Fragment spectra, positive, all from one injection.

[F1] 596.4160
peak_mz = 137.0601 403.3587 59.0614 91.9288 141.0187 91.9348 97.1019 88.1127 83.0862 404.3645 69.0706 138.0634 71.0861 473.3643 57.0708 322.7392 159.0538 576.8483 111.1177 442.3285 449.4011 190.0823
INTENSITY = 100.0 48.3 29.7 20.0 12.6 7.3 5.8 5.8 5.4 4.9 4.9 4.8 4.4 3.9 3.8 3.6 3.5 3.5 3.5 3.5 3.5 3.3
ion = [C8H9O2+] [C27H47O2+] - - [C6H5O4+] - [C7H13+] - [C6H11+] - [C5H9+] - [C5H11+] - - - - - - - - -
What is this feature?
Ion C33H58NO8+, likely [M+NH4]+ of C33H54O8; structure open. tR 6.2 min.

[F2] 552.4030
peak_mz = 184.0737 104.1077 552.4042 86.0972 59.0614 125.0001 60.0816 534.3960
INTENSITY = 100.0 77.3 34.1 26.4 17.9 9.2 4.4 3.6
ion = - [C5H14NO+] [precursor] [C5H12N+] - [C2H6O4P+] [C3H10N+] -
Best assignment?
Lipid: LPC 20:0 (C28H58NO7P, [M+H]+). The spectrum gives chain length, not branching or attachment site. tR 6.2 min.

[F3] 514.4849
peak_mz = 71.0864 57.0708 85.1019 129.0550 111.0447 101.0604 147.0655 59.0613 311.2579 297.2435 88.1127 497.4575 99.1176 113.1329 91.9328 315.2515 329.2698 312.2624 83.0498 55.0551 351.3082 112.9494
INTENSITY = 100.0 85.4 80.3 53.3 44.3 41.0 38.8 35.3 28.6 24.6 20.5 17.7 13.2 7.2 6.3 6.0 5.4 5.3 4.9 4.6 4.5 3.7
ion = [C5H11+] [C4H9+] [C6H13+] [C6H9O3+] [C6H7O2+] [C5H9O2+] [C6H11O4+] - - - - [C31H61O4+ (loss of NH3)] [C7H15+] [C8H17+] - - [C19H37O4+] - [C5H7O+] [C4H7+] - -
Annotation?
Ion formula C31H64NO4+; adduct and structure open. Class: Fatty Acyls. tR 6.4 min.

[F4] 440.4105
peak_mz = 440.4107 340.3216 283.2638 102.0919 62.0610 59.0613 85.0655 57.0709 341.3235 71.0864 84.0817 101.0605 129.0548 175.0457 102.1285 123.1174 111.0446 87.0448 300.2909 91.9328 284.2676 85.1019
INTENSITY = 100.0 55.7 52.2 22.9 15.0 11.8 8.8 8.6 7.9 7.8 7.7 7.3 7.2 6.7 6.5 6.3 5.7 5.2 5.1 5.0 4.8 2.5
ion = [precursor] [C21H42NO2+] [C18H35O2+] [C5H12NO+] [C2H8NO+] - [C5H9O+] [C4H9+] - [C5H11+] [C5H10N+] [C5H9O2+] [C6H9O3+] - [C6H16N+] [C9H15+] [C6H7O2+] [C4H7O2+] [C18H38NO2+] - - [C6H13+]
Identity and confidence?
Ion C27H54NO3+, likely [M+H]+ of C27H53NO3; structure open. tR 6.4 min.
Structure candidates for C27H53NO3 [M+H]+, most likely first: 0.20 CCCCCCCCCCCCCCCC(=O)OCCN1C(C)(C)CC(O)CC1(C)C (in silico); 0.80 something else

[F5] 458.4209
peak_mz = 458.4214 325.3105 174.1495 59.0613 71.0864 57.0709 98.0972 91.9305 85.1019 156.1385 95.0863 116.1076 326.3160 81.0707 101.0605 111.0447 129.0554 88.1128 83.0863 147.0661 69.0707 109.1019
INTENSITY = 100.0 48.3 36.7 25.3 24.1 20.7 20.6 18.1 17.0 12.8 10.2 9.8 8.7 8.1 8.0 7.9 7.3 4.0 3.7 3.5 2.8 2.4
ion = [precursor] [C21H41O2+] [C9H20NO2+] - [C5H11+] [C4H9+] [C6H12N+] - [C6H13+] [C9H18NO+] [C7H11+] [C6H14NO+] - [C6H9+] [C5H9O2+] [C6H7O2+] [C6H9O3+] [C5H14N+] [C6H11+] [C6H11O4+] [C5H9+] [C8H13+]
What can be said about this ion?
Ion formula C27H56NO4+; adduct and structure open. tR 6.5 min.
Structure candidates for C27H55NO4 [M+H]+, most likely first: 0.12 CCCCCCCCCCCCCCCCCC(=O)OC(C)CN(CC(C)O)CC(C)O (in silico); 0.88 something else

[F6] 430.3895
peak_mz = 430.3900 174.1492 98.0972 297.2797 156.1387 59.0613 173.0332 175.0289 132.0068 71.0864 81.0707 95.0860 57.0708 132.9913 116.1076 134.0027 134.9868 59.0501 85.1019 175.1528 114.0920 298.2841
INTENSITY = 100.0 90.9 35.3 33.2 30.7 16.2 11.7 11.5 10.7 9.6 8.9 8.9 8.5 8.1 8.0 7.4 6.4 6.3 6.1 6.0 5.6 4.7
ion = [precursor] [C9H20NO2+] [C6H12N+] [C19H37O2+] [C9H18NO+] - - - - [C5H11+] [C6H9+] [C7H11+] [C4H9+] - [C6H14NO+] - - [C3H7O+] [C6H13+] - [C6H12NO+] -
Identity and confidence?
Ion C25H52NO4+, likely [M+H]+ of C25H51NO4; structure open. tR 6.5 min.
Structure candidates for C25H51NO4 [M+H]+, most likely first: 0.19 CCCCCCCCCCCCCCCC(=O)OC(C)CN(CC(C)O)CC(C)O (in silico); 0.81 something else

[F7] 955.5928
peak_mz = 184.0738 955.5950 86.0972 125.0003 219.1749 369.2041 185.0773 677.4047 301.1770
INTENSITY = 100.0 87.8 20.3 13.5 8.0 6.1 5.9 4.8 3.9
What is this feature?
Not annotated. tR 6.6 min.

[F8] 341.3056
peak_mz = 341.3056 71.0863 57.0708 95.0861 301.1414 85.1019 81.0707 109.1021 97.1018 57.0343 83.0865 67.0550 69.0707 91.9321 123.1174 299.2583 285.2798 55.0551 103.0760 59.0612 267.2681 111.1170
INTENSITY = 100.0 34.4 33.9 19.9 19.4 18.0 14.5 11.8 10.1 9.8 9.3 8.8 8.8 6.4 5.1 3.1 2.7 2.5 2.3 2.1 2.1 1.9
ion = [precursor] [C5H11+] [C4H9+] [C7H11+] - [C6H13+] [C6H9+] [C8H13+] [C7H13+] [C3H5O+] [C6H11+] [C5H7+] [C5H9+] - [C9H15+] [C18H35O3+ (loss of C3H6)] [C18H37O2+ (loss of C3H4O)] [C4H7+] [C5H11O2+] - [C18H35O+ (loss of C3H6O2)] [C8H15+]
Annotation?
Ion formula C21H41O3+; adduct and structure open. Class: Glycerolipids. tR 6.6 min.

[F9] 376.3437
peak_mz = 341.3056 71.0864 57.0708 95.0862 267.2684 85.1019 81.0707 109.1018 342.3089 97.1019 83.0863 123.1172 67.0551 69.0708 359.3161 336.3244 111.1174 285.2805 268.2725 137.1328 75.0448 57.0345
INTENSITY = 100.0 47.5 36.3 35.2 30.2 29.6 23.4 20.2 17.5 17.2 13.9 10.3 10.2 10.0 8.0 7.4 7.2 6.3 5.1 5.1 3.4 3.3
ion = [C21H41O3+ (loss of H2O + NH3)] [C5H11+] - [C7H11+] [C18H35O+] [C6H13+] [C6H9+] [C8H13+] - [C7H13+] [C6H11+] [C9H15+] - - - - [C8H15+] [C18H37O2+ (loss of C3H9NO2)] - [C10H17+] [C3H7O2+] -
Identity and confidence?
Tentative: MG 18:0 (C21H42O4, [M+NH4]+). Branching and the place of the chain on the backbone are not determined. tR 6.6 min.

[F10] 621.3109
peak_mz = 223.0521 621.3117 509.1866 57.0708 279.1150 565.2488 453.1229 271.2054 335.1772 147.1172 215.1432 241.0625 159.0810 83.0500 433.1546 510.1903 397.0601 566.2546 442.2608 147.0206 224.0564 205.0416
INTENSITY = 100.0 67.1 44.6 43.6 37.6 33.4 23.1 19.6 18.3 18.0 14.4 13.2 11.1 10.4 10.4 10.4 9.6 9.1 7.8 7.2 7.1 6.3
ion = - [precursor] [C25H35O7P2+] [C4H9+] - [C29H43O7P2+ (loss of C4H8)] [C21H27O7P2+] - - [C11H15+] [C15H19O+] [C11H14O4P+] [C11H11O+] [C5H7O+] [C19H31O7P2+] - [C17H19O7P2+] - - [C5H8O3P+] - -
Best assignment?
Ion formula C33H51O7P2+; adduct and structure open. Class: Benzene and substituted derivatives. tR 6.7 min.

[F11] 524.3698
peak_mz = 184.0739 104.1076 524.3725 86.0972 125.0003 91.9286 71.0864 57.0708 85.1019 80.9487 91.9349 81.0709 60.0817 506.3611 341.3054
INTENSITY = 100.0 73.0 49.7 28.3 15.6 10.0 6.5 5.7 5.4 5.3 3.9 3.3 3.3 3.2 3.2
ion = - [C5H14NO+] [precursor] [C5H12N+] [C2H6O4P+] - [C5H11+] [C4H9+] [C6H13+] - - - - - -
Best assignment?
lysophosphatidylcholine; LPC 18:0; C26H54NO7P; [M+H]+. The spectrum gives chain length, not branching or attachment site. tR 6.7 min.

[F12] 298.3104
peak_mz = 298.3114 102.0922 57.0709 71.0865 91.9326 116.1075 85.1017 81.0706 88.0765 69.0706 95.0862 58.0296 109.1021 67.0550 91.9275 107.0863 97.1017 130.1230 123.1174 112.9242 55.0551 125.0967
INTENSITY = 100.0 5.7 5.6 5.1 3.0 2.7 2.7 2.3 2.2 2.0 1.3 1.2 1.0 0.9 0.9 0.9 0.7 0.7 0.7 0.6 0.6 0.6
ion = [precursor] [C5H12NO+] [C4H9+] [C5H11+] - [C6H14NO+] [C6H13+] [C6H9+] [C4H10NO+] [C5H9+] [C7H11+] [C2H4NO+] [C8H13+] [C5H7+] - [C8H11+] [C7H13+] [C7H16NO+] [C9H15+] - [C4H7+] [C8H13O+]
Identity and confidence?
Ion C19H40NO+, likely [M+H]+ of C19H39NO; structure open. tR 6.7 min.
Structure candidates for C19H39NO [M+H]+, most likely first: 0.49 N-methyloctadecanamide, CCCCCCCCCCCCCCCCCC(=O)NC; 0.07 nonadecanamide, CCCCCCCCCCCCCCCCCCC(N)=O; 0.44 something else

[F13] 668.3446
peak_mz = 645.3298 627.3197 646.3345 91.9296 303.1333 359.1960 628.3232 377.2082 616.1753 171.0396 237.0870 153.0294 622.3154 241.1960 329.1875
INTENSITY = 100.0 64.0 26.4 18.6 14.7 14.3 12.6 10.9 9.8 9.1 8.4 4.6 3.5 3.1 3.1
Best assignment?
Unknown. tR 6.7 min.

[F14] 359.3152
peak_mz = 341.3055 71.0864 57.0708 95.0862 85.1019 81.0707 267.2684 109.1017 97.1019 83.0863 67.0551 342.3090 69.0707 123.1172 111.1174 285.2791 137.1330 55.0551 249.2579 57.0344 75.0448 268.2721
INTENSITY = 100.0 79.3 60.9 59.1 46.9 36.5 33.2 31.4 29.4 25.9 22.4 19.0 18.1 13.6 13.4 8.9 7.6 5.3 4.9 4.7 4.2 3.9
ion = [C21H41O3+ (loss of H2O)] [C5H11+] [C4H9+] [C7H11+] [C6H13+] [C6H9+] [C18H35O+ (loss of C3H8O3)] [C8H13+] [C7H13+] [C6H11+] [C5H7+] - [C5H9+] [C9H15+] [C8H15+] [C18H37O2+ (loss of C3H6O2)] [C10H17+] [C4H7+] [C18H33+] [C3H5O+] [C3H7O2+] -
Best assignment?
Lipid MG 18:0 (C21H42O4, [M+H]+), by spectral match. The spectrum gives chain length, not branching or attachment site. tR 6.8 min.

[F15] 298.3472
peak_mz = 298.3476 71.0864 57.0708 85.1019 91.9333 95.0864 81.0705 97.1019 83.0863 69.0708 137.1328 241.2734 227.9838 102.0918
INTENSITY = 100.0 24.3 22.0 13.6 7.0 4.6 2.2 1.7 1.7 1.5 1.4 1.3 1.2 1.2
ion = [precursor] [C5H11+] [C4H9+] [C6H13+] - - - [C7H13+] [C6H11+] [C5H9+] - - - -
What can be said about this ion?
Ion formula C20H44N+; adduct and structure open. tR 6.8 min.

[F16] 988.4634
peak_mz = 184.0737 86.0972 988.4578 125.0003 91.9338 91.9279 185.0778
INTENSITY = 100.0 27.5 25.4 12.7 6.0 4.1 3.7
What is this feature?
No annotation. tR 7.0 min.

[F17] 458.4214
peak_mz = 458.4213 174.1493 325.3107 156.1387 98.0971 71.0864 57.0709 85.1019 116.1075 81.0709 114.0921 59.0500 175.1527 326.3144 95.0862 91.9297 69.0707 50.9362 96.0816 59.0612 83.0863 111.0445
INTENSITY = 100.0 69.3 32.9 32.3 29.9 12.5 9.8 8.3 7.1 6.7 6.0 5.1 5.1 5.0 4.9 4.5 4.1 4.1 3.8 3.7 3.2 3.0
ion = [precursor] [C9H20NO2+] [C21H41O2+] [C9H18NO+] [C6H12N+] [C5H11+] [C4H9+] [C6H13+] [C6H14NO+] [C6H9+] [C6H12NO+] [C3H7O+] - - [C7H11+] - [C5H9+] - [C6H10N+] - [C6H11+] [C6H7O2+]
Annotation?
Ion formula C27H56NO4+; adduct and structure open. Class: Fatty Acyls. tR 7.3 min.
Structure candidates for C27H55NO4 [M+H]+, most likely first: 0.12 CCCCCCCCCCCCCCCCCC(=O)OC(C)CN(CC(C)O)CC(C)O (in silico); 0.88 something else

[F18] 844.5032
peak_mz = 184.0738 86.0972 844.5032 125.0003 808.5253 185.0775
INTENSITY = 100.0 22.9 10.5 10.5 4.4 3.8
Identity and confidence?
No annotation. tR 7.4 min.

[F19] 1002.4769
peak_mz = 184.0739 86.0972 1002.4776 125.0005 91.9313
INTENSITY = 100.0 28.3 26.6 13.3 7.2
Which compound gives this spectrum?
Unassigned. tR 7.8 min.

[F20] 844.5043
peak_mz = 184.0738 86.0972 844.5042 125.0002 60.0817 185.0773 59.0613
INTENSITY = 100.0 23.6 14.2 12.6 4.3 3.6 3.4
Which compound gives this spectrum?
No confident match or formula. tR 8.1 min.

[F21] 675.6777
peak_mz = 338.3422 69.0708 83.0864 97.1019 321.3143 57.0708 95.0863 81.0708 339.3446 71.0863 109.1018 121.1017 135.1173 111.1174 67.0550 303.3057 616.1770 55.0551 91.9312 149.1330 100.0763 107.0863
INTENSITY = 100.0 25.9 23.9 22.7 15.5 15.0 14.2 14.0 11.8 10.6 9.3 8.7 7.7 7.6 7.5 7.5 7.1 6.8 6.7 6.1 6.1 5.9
ion = [C22H44NO+] [C5H9+] [C6H11+] [C7H13+] - [C4H9+] [C7H11+] [C6H9+] - [C5H11+] [C8H13+] [C9H13+] [C10H15+] [C8H15+] [C5H7+] [C22H39+] - [C4H7+] - [C11H17+] [C5H10NO+] [C8H11+]
What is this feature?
Ion formula C44H87N2O2+; adduct and structure open. tR 8.2 min.

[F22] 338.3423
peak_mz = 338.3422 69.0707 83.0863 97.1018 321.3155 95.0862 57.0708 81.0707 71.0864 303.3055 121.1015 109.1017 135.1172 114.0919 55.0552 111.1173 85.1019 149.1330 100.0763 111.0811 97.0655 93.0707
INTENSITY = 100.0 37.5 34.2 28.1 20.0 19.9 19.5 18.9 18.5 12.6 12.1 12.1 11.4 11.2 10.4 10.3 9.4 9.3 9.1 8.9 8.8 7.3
ion = [precursor] [C5H9+] [C6H11+] [C7H13+] [C22H41O+ (loss of NH3)] [C7H11+] [C4H9+] [C6H9+] [C5H11+] [C22H39+ (loss of H2O + NH3)] [C9H13+] [C8H13+] [C10H15+] [C6H12NO+] [C4H7+] [C8H15+] [C6H13+] [C11H17+] [C5H10NO+] [C7H11O+] [C6H9O+] [C7H9+]
Best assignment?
Ion formula C22H44NO+; adduct and structure open. tR 8.3 min.

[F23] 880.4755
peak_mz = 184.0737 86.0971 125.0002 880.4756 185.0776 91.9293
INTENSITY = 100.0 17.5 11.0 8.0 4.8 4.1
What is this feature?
No annotation. tR 8.3 min.

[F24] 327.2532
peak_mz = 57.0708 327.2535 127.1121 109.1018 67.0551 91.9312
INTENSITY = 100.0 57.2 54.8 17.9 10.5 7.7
ion = [C4H9+] [precursor] [C8H15O+] [C8H13+] [C5H7+] -
What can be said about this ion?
Ion formula C19H35O4+; adduct and structure open. May be an in-source fragment. tR 8.4 min.

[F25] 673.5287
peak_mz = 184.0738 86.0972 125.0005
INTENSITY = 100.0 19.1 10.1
ion = - [C5H12N+] [C2H6O4P+]
Annotation?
Level 3: SM 32:2;O2 | C37H73N2O6P | [M+H]+. tR 8.6 min.

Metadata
Species: Homo sapiens
Instrument: Q-Exactive
Preparation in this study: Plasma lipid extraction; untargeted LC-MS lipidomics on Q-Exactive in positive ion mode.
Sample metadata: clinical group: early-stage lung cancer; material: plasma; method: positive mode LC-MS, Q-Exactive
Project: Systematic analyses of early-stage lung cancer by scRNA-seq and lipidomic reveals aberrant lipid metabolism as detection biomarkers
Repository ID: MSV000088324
